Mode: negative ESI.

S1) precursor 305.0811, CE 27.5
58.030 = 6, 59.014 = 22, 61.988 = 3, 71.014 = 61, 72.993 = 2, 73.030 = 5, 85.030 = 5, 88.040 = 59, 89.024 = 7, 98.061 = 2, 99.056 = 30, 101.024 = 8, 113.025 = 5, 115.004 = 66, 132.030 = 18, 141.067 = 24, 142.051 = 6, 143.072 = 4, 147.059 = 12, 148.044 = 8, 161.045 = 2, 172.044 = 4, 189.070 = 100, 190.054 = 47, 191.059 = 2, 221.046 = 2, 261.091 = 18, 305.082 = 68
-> The ion is C11H17N2O6S-. Class: Carboxylic acids and derivatives. Confidence 1.00.
Annotated peaks: 58.030 C2H4NO-; 59.014 C2H3O2-; 71.014 C3H3O2-; 73.030 C3H5O2-; 85.030 C4H5O2-; 88.040 C3H6NO2-; 89.024 C3H5O3-; 99.056 C4H7N2O-; 101.024 C4H5O3-; 113.025 C5H5O3-; 115.004 C4H3O4-; 132.030 C4H6NO4-; 141.067 C6H9N2O2-; 142.051 C6H8NO3-; 147.059 C5H11N2OS-; 148.044 C5H10NO2S-; 172.044 C7H10NO2S-; 189.070 C7H13N2O2S-; 190.054 C7H12NO3S-; 261.091 C10H17N2O4S- (CO2 lost); 305.082 C11H17N2O6S- precursor

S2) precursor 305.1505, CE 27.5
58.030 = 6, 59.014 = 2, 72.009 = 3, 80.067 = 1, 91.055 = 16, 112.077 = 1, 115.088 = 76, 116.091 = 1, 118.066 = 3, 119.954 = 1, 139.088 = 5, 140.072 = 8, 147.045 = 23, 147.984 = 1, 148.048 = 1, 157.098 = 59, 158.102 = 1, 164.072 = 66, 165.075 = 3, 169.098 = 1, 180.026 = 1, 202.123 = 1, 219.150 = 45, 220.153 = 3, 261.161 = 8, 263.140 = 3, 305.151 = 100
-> The ion is C16H21N2O4-. Class: Carboxylic acids and derivatives. Confidence 1.00.
Annotated peaks: 58.030 C2H4NO-; 72.009 C2H2NO2-; 91.055 C7H7-; 115.088 C5H11N2O-; 118.066 C8H8N-; 139.088 C7H11N2O-; 140.072 C7H10NO2-; 147.045 C9H7O2-; 157.098 C7H13N2O2-; 164.072 C9H10NO2-; 219.150 C13H19N2O- (C3H2O3 lost); 263.140 C14H19N2O3- (C2H2O lost); 305.151 C16H21N2O4- precursor

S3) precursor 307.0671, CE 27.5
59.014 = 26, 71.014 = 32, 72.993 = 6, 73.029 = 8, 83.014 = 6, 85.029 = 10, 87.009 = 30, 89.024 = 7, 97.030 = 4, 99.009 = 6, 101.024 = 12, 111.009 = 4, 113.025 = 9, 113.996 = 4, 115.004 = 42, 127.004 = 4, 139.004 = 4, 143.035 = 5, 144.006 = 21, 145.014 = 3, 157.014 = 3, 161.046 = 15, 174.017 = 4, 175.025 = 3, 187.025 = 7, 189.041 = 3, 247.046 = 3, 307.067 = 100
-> C11H15O10-; most likely C11H16O10 as [M-H]-. No structure assigned. Confidence 0.98.
Annotated peaks: 59.014 C2H3O2-; 71.014 C3H3O2-; 72.993 C2HO3-; 73.029 C3H5O2-; 83.014 C4H3O2-; 85.029 C4H5O2-; 87.009 C3H3O3-; 89.024 C3H5O3-; 97.030 C5H5O2-; 99.009 C4H3O3-; 101.024 C4H5O3-; 111.009 C5H3O3-; 113.025 C5H5O3-; 113.996 C4H2O4-•; 115.004 C4H3O4-; 127.004 C5H3O4-; 143.035 C6H7O4-; 144.006 C5H4O5-•; 145.014 C5H5O5-; 157.014 C6H5O5-; 161.046 C6H9O5-; 174.017 C6H6O6-•; 175.025 C6H7O6-; 187.025 C7H7O6-; 189.041 C7H9O6-; 247.046 C9H11O8- (C2H4O2 lost); 307.067 C11H15O10- precursor
Possible structures for C11H16O10 [M-H]- (probability): O=C1OC(C(O)CO)C(O)=C1OC1OC(CO)C(O)C1O 16%; O=C1OC(C(O)CO)C(OC2OCC(O)C(O)C2O)=C1O 8%; O=C1OC(C(O)CO)C(O)=C1OC1OCC(O)C(O)C1O 7%; O=C1OC(CO)C(O)=C1OC1OC(CO)C(O)C(O)C1O (in silico) 5%; not listed 64%

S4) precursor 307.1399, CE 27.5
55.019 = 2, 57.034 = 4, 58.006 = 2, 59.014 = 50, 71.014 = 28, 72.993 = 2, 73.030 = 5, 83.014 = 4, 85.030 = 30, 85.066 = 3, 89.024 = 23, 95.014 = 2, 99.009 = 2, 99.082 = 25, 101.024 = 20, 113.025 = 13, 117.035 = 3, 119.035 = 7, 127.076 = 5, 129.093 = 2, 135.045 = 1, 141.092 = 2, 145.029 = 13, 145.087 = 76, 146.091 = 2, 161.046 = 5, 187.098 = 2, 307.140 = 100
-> The ion is C13H23O8-. Class: Fatty Acyls. Confidence 1.00.
Annotated peaks: 57.034 C3H5O-; 59.014 C2H3O2-; 71.014 C3H3O2-; 73.030 C3H5O2-; 83.014 C4H3O2-; 85.030 C4H5O2-; 89.024 C3H5O3-; 99.082 C6H11O-; 101.024 C4H5O3-; 113.025 C5H5O3-; 119.035 C4H7O4-; 127.076 C7H11O2-; 145.029 C9H5O2-; 145.087 C7H13O3-; 161.046 C6H9O5-; 307.140 C13H23O8- precursor

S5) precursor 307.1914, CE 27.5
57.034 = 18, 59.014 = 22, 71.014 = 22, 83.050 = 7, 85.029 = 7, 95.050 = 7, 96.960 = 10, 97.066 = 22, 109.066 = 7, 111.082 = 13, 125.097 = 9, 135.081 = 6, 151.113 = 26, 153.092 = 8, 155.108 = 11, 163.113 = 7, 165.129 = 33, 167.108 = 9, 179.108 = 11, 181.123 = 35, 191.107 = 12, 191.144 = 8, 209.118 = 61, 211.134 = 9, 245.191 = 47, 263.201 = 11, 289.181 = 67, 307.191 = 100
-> C18H27O4-; most likely C18H28O4 as [M-H]-. No structure assigned. Confidence 0.99.
Annotated peaks: 57.034 C3H5O-; 59.014 C2H3O2-; 71.014 C3H3O2-; 83.050 C5H7O-; 85.029 C4H5O2-; 95.050 C6H7O-; 97.066 C6H9O-; 109.066 C7H9O-; 111.082 C7H11O-; 125.097 C8H13O-; 135.081 C9H11O-; 151.113 C10H15O-; 153.092 C9H13O2-; 155.108 C9H15O2-; 163.113 C11H15O-; 165.129 C11H17O-; 167.108 C10H15O2-; 179.108 C11H15O2-; 181.123 C11H17O2-; 191.107 C12H15O2-; 191.144 C13H19O-; 209.118 C12H17O3- (C6H10O lost); 211.134 C12H19O3- (C6H8O lost); 289.181 C18H25O3- (H2O lost); 307.191 C18H27O4- precursor

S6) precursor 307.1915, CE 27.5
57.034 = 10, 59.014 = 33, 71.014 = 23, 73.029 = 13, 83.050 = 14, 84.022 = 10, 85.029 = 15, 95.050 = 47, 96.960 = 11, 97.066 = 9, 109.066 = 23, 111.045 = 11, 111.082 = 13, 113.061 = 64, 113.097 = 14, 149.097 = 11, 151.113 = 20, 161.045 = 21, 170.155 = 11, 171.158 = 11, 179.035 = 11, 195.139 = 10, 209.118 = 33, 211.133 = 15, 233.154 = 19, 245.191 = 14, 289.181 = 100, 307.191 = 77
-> The ion is C18H27O4-. Confidence 1.00.
Annotated peaks: 57.034 C3H5O-; 59.014 C2H3O2-; 71.014 C3H3O2-; 73.029 C3H5O2-; 83.050 C5H7O-; 85.029 C4H5O2-; 95.050 C6H7O-; 97.066 C6H9O-; 109.066 C7H9O-; 111.045 C6H7O2-; 111.082 C7H11O-; 113.061 C6H9O2-; 113.097 C7H13O-; 149.097 C10H13O-; 151.113 C10H15O-; 179.035 C9H7O4-; 195.139 C12H19O2-; 209.118 C12H17O3- (C6H10O lost); 245.191 C17H25O- (CH2O3 lost); 289.181 C18H25O3- (H2O lost); 307.191 C18H27O4- precursor

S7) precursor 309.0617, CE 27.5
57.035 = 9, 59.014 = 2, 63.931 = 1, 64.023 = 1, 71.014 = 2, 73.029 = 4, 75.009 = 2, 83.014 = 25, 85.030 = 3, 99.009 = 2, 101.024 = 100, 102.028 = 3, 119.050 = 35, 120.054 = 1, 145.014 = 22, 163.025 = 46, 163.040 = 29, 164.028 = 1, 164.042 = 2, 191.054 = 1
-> The ion is C14H13O8-. Class: Cinnamic acids and derivatives. Confidence 1.00.
Annotated peaks: 57.035 C3H5O-; 83.014 C4H3O2-; 101.024 C4H5O3-; 119.050 C8H7O-; 145.014 C5H5O5-; 163.025 C5H7O6-; 163.040 C9H7O3-

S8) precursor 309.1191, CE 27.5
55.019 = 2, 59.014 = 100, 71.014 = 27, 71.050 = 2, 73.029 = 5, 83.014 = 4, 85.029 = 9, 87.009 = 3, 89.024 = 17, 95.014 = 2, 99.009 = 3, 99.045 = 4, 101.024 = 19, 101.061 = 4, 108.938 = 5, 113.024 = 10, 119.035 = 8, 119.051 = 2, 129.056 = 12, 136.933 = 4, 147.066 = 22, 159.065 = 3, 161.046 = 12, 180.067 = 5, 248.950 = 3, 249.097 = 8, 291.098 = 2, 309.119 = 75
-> Level 3: related to the [M-H]- ion of Trehalose, OCC1OC(OC2OC(CO)C(O)C(O)C2O)C(O)C(O)C1O, with -O2 (-31.9898 Da). Formula C12H22O9, [M-H]-. Most simply two oxygens fewer, position undetermined. The link is tentative.
Annotated peaks: 55.019 C3H3O-; 59.014 C2H3O2-; 71.014 C3H3O2-; 73.029 C3H5O2-; 83.014 C4H3O2-; 85.029 C4H5O2-; 87.009 C3H3O3-; 89.024 C3H5O3-; 95.014 C5H3O2-; 99.009 C4H3O3-; 99.045 C5H7O2-; 101.024 C4H5O3-; 113.024 C5H5O3-; 119.035 C4H7O4-; 129.056 C6H9O3-; 147.066 C6H11O4-; 161.046 C6H9O5-; 309.119 C12H21O9- precursor

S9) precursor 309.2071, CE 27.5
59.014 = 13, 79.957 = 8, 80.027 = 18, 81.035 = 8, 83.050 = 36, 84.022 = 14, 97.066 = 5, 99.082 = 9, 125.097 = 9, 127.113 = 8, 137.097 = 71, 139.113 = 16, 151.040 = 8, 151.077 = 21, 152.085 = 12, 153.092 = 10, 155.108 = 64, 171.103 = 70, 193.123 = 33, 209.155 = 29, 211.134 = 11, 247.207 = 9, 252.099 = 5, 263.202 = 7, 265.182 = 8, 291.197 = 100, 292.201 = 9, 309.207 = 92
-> The ion is C18H29O4-. Confidence 1.00.
Annotated peaks: 59.014 C2H3O2-; 80.027 C5H4O-•; 81.035 C5H5O-; 83.050 C5H7O-; 97.066 C6H9O-; 99.082 C6H11O-; 125.097 C8H13O-; 127.113 C8H15O-; 137.097 C9H13O-; 139.113 C9H15O-; 151.040 C8H7O3-; 151.077 C9H11O2-; 152.085 C9H12O2-•; 153.092 C9H13O2-; 155.108 C9H15O2-; 171.103 C9H15O3-; 193.123 C12H17O2-; 209.155 C13H21O2-; 211.134 C12H19O3- (C6H10O lost); 247.207 C17H27O- (CH2O3 lost); 263.202 C17H27O2- (CH2O2 lost); 265.182 C16H25O3- (C2H4O lost); 291.197 C18H27O3- (H2O lost); 309.207 C18H29O4- precursor

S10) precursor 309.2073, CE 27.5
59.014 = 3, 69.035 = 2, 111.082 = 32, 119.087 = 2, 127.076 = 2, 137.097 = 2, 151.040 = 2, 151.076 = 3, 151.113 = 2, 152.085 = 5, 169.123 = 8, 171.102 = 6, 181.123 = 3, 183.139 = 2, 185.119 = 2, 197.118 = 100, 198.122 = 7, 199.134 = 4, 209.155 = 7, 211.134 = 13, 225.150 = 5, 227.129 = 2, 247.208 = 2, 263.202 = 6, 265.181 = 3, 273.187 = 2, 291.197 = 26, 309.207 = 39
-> The ion is C18H29O4-. Confidence 1.00.
Annotated peaks: 111.082 C7H11O-; 169.123 C10H17O2-; 171.102 C9H15O3-; 197.118 C11H17O3-; 199.134 C11H19O3-; 209.155 C13H21O2-; 211.134 C12H19O3- (C6H10O lost); 225.150 C13H21O3- (C5H8O lost); 263.202 C17H27O2- (CH2O2 lost); 291.197 C18H27O3- (H2O lost); 309.207 C18H29O4- precursor

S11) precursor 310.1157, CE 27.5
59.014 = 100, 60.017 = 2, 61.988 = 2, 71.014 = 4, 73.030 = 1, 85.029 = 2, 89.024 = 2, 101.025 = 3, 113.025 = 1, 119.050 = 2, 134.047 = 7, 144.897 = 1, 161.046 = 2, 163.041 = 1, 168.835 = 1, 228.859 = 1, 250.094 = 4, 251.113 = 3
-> The ion is C12H16N5O5-. Confidence 1.00.
Annotated peaks: 59.014 C2H3O2-; 71.014 C3H3O2-; 250.094 C10H12N5O3- (C2H4O2 lost)
Possible structures for C10H13N5O3 [M+CH3COO]- (probability): cordycepin, Nc1ncnc2c1ncn2C1OC(CO)CC1O 16%; Deoxyadenosine, Nc1ncnc2c1ncn2C1CC(O)C(CO)O1 4%; 5'-deoxyadenosine, CC1OC(n2cnc3c(N)ncnc32)C(O)C1O 4%; not listed 76%

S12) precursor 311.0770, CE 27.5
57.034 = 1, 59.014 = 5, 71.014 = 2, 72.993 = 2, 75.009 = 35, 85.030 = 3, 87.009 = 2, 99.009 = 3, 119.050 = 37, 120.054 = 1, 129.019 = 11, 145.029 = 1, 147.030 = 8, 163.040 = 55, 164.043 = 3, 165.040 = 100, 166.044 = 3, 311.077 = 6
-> C14H15O8-; most likely C14H16O8 as [M-H]-. No structure assigned. Class: Cinnamic acids and derivatives. Confidence 1.00.
Annotated peaks: 59.014 C2H3O2-; 75.009 C2H3O3-; 119.050 C8H7O-; 129.019 C5H5O4-; 147.030 C5H7O5-; 163.040 C9H7O3-; 165.040 C5H9O6-; 311.077 C14H15O8- precursor

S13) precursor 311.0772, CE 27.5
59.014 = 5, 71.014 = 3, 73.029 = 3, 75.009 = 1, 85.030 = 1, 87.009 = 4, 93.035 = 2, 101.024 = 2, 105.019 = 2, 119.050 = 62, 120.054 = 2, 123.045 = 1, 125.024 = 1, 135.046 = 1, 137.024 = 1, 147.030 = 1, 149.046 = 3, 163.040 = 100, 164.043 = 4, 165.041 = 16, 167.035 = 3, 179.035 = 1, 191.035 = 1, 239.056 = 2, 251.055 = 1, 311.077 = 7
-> C14H15O8-; most likely C14H16O8 as [M-H]-. No structure assigned. Class: Cinnamic acids and derivatives. Confidence 0.98.
Annotated peaks: 59.014 C2H3O2-; 87.009 C3H3O3-; 119.050 C8H7O-; 163.040 C9H7O3-; 165.041 C5H9O6-; 311.077 C14H15O8- precursor

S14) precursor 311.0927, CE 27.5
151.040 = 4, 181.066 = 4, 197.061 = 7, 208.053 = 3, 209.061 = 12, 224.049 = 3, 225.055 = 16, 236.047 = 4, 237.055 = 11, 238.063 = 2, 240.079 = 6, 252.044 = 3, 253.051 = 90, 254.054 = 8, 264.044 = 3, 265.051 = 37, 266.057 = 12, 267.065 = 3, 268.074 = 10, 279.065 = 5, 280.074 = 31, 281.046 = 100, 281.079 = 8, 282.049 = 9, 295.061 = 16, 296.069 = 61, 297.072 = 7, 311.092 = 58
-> The ion is C18H15O5-. Confidence 1.00.
Annotated peaks: 151.040 C8H7O3-; 181.066 C13H9O-; 197.061 C13H9O2-; 209.061 C14H9O2-; 237.055 C15H9O3- (C3H6O2 lost); 253.051 C15H9O4- (C3H6O lost); 265.051 C16H9O4- (C2H6O lost); 281.046 C16H9O5- (C2H6 lost); 311.092 C18H15O5- precursor

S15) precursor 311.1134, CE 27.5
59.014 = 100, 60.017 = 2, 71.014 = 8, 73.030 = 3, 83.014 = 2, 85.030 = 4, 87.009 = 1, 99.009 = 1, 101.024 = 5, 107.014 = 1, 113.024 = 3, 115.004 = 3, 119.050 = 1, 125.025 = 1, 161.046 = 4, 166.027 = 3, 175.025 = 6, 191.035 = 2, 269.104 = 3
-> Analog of Salidroside (OCC1OC(OCCc2ccc(O)cc2)C(O)C(O)C1O); mass difference +12.0000, +C. Formula C15H20O7, [M-H]-. The link is tentative.
Annotated peaks: 59.014 C2H3O2-; 71.014 C3H3O2-; 73.030 C3H5O2-; 83.014 C4H3O2-; 85.030 C4H5O2-; 101.024 C4H5O3-; 113.024 C5H5O3-; 119.050 C8H7O-; 125.025 C6H5O3-

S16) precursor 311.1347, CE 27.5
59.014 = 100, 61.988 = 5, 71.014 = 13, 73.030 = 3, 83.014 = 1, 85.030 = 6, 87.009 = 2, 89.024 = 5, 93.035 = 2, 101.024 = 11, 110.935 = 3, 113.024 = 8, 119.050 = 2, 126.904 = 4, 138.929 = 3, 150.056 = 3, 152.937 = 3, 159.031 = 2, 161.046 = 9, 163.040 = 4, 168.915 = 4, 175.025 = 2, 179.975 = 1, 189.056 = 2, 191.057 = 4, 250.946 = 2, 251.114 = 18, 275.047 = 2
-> The ion is C12H23O9-. Confidence 1.00.
Annotated peaks: 59.014 C2H3O2-; 71.014 C3H3O2-; 85.030 C4H5O2-; 89.024 C3H5O3-; 101.024 C4H5O3-; 113.024 C5H5O3-; 161.046 C6H9O5-; 191.057 C7H11O6-; 251.114 C10H19O7- (C2H4O2 lost)

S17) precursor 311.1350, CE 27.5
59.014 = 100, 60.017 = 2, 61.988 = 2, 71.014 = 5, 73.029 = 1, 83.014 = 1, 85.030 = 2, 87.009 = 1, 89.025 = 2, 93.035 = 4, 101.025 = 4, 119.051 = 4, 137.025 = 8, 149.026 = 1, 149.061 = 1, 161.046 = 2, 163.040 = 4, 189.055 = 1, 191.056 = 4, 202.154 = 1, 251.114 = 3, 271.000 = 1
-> The ion is C12H23O9-. Confidence 1.00.
Annotated peaks: 59.014 C2H3O2-; 71.014 C3H3O2-; 101.025 C4H5O3-; 137.025 C7H5O3-; 163.040 C9H7O3-

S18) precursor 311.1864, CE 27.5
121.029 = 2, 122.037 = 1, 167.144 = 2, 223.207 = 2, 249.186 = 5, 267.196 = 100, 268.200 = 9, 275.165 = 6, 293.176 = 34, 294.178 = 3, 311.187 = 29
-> C17H27O5-; most likely C17H28O5 as [M-H]-. No structure assigned. Confidence 0.98.
Annotated peaks: 249.186 C16H25O2- (CH2O3 lost); 267.196 C16H27O3- (CO2 lost); 275.165 C17H23O3- (2 H2O lost); 293.176 C17H25O4- (H2O lost); 311.187 C17H27O5- precursor
Possible structures for C17H28O5 [M-H]- (probability): 11-(2-hydroxy-3,4-dimethyl-5-oxofuran-2-yl)undecanoic acid, CC1=C(C)C(O)(CCCCCCCCCCC(=O)O)OC1=O 35%; not listed 65%

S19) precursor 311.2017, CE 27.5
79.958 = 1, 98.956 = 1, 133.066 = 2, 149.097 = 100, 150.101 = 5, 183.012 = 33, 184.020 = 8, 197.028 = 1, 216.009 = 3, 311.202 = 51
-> C21H27O2-; most likely C21H28O2 as [M-H]-. No structure assigned. Confidence 1.00.
Annotated peaks: 149.097 C10H13O-; 311.202 C21H27O2- precursor
Possible structures for C21H28O2 [M-H]- (probability): 4-tert-butyl-2-[(5-tert-butyl-2-hydroxyphenyl)methyl]phenol, CC(C)(C)c1ccc(O)c(Cc2cc(C(C)(C)C)ccc2O)c1 13%; Cc1ccc(C(C)C)c(O)c1Cc1c(C)ccc(C(C)C)c1O 9%; 2-tert-butyl-6-[(3-tert-butyl-2-hydroxyphenyl)methyl]phenol, CC(C)(C)c1cccc(Cc2cccc(C(C)(C)C)c2O)c1O 5%; 4-butan-2-yl-2-[(5-butan-2-yl-2-hydroxyphenyl)methyl]phenol, CCC(C)c1ccc(O)c(Cc2cc(C(C)CC)ccc2O)c1 4%; Cc1cc(Cc2cc(C)c(C(C)C)cc2O)c(O)cc1C(C)C 3%; not listed 66%

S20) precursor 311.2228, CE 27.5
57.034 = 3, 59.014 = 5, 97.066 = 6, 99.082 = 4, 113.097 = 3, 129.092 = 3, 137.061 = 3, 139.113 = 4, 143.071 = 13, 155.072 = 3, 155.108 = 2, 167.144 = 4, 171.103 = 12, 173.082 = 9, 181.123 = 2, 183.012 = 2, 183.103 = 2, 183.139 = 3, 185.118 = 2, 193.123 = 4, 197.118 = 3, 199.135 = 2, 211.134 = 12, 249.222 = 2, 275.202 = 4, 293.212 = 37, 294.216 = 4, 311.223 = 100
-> The ion is C18H31O4-. Confidence 1.00.
Annotated peaks: 57.034 C3H5O-; 59.014 C2H3O2-; 97.066 C6H9O-; 99.082 C6H11O-; 113.097 C7H13O-; 129.092 C7H13O2-; 137.061 C8H9O2-; 139.113 C9H15O-; 143.071 C7H11O3-; 155.072 C8H11O3-; 155.108 C9H15O2-; 167.144 C11H19O-; 171.103 C9H15O3-; 173.082 C8H13O4-; 183.103 C10H15O3-; 183.139 C11H19O2-; 193.123 C12H17O2-; 197.118 C11H17O3-; 199.135 C11H19O3-; 211.134 C12H19O3-; 249.222 C17H29O- (CH2O3 lost); 275.202 C18H27O2- (2 H2O lost); 293.212 C18H29O3- (H2O lost); 311.223 C18H31O4- precursor

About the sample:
Species named by the depositors: Arundina graminifolia
Instrument: Q Exactive
Project: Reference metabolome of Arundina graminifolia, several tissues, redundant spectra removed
